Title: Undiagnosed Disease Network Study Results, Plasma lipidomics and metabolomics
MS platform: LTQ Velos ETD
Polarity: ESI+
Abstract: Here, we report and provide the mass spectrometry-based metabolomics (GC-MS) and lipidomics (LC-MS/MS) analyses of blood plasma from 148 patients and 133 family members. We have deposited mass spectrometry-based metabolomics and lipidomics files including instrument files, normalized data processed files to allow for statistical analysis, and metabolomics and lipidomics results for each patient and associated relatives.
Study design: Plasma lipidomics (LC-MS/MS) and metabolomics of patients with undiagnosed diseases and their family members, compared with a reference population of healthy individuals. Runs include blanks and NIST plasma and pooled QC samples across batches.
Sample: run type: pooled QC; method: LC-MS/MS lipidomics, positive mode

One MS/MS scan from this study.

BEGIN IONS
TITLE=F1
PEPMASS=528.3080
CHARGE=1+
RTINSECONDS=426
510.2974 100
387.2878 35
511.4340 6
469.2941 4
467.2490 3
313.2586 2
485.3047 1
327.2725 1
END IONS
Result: Peaks explained: 510.2974 C27H45NO6P+, 387.2878 C25H39O3+. Lipid: LPE 22:5 (C27H46NO7P, [M+H]+).
